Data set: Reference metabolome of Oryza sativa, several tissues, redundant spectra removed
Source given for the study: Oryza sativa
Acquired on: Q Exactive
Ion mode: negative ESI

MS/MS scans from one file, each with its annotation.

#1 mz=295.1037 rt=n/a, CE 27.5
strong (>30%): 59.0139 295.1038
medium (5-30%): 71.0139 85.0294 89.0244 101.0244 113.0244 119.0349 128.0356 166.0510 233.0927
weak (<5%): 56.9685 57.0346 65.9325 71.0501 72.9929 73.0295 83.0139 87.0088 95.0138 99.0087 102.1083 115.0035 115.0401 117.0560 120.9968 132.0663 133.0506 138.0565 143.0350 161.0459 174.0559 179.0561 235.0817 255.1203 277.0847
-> Likely formula C11H20O9 ([M-H]-, ion C11H19O9-). (p = 0.97)

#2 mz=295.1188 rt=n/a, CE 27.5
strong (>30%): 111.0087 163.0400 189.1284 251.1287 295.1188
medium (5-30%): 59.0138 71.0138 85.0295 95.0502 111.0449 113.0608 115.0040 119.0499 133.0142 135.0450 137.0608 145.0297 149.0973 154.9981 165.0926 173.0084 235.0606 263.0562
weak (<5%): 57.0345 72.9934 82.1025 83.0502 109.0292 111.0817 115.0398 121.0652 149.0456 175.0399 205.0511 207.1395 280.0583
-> Likely formula C15H20O6 ([M-H]-, ion C15H19O6-). (p = 0.98)

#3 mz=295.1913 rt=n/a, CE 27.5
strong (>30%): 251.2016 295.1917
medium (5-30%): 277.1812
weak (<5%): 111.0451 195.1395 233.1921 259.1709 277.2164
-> Ion formula C17H27O4-; adduct and structure open. (p = 1.00)

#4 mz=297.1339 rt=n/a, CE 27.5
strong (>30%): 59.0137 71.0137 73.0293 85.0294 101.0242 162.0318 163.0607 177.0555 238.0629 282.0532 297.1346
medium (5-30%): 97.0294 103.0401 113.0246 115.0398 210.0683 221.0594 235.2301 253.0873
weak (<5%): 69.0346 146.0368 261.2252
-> Likely formula C15H22O6 ([M-H]-, ion C15H21O6-). (p = 0.92)

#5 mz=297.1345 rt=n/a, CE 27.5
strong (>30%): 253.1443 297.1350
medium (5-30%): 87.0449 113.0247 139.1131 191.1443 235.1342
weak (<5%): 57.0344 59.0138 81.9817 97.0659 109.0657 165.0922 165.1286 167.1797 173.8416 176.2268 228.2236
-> Best ion formula, uncertain: C15H21O6-. (p = 0.83)

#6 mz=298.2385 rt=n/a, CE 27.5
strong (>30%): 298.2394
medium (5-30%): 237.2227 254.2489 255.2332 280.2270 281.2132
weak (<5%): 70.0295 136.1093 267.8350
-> Likely formula C17H33NO3 ([M-H]-, ion C17H32NO3-). (p = 0.99).
Candidates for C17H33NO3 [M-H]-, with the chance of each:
  17-amino-17-oxoheptadecanoic acid, NC(=O)CCCCCCCCCCCCCCCC(=O)O (in silico) (20%)
  other (80%)

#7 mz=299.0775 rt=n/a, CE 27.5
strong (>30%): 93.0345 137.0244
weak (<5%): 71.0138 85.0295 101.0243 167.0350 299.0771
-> Likely formula C13H16O8 ([M-H]-, ion C13H15O8-). (p = 1.00).
Candidates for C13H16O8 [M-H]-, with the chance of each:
  Benzoic acid + 1O, O-Hex, O=C(O)c1ccc(OC2OC(CO)C(O)C(O)C2O)cc1 (15%)
  other (85%)

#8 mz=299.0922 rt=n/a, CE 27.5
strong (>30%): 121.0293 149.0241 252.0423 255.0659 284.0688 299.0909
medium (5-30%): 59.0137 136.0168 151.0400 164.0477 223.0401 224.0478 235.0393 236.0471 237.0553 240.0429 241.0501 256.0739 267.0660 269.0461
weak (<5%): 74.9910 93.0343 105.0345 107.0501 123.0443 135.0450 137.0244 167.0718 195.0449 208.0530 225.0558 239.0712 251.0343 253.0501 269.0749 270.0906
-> No confident match or formula.

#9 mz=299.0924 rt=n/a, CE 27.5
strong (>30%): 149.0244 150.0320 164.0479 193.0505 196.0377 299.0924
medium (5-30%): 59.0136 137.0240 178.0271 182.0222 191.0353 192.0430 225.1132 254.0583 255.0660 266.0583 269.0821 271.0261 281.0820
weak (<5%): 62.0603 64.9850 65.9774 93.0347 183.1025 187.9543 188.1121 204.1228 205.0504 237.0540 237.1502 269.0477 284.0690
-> Likely formula C17H16O5 ([M-H]-, ion C17H15O5-). (p = 0.99)

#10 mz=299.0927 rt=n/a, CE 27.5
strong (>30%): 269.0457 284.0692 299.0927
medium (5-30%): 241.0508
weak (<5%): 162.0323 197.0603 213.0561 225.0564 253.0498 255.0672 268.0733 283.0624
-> Likely formula C17H16O5 ([M-H]-, ion C17H15O5-). (p = 0.97)

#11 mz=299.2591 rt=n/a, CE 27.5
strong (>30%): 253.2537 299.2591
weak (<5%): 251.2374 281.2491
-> Ion formula C18H35O3-; adduct and structure open. Class: Fatty Acyls. (p = 1.00)

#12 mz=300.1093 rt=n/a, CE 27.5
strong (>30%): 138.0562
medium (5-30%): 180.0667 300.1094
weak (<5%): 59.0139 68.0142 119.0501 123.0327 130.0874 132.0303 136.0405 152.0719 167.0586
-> Likely formula C13H19NO7 ([M-H]-, ion C13H18NO7-). (p = 0.99).
Candidates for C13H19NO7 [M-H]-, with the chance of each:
  CCC1=C(C)C(=O)N(C2OC(CO)C(O)C(O)C2O)C1=O (33%)
  other (67%)

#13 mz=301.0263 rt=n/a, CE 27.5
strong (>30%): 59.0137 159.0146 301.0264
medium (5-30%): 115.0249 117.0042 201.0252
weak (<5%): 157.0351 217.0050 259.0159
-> Unassigned.

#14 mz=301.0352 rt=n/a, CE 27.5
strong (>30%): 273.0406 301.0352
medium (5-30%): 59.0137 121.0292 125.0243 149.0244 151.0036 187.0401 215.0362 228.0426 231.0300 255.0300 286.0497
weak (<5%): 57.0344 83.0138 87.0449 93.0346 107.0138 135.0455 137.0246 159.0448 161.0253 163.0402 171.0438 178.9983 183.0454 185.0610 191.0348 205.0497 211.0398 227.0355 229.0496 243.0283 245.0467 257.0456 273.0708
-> Ion formula C15H9O7-; adduct and structure open. (p = 1.00)

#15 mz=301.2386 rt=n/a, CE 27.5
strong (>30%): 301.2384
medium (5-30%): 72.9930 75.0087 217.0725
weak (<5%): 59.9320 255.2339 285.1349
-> Ion formula C17H33O4-; adduct and structure open. (p = 0.99)

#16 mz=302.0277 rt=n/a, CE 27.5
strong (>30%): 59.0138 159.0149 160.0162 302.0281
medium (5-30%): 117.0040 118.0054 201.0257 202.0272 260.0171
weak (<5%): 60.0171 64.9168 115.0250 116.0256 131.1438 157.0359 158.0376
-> Unassigned.

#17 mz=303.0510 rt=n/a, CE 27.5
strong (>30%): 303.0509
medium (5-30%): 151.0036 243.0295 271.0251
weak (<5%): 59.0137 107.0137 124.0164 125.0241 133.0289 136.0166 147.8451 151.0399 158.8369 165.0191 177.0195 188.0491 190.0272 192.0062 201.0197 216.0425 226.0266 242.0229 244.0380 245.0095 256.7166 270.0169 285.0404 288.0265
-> Ion formula C15H11O7-; adduct and structure open. (p = 1.00)

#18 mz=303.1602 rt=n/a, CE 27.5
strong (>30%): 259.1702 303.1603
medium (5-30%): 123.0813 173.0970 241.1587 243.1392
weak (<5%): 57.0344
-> Likely formula C18H24O4 ([M-H]-, ion C18H23O4-). (p = 0.97)
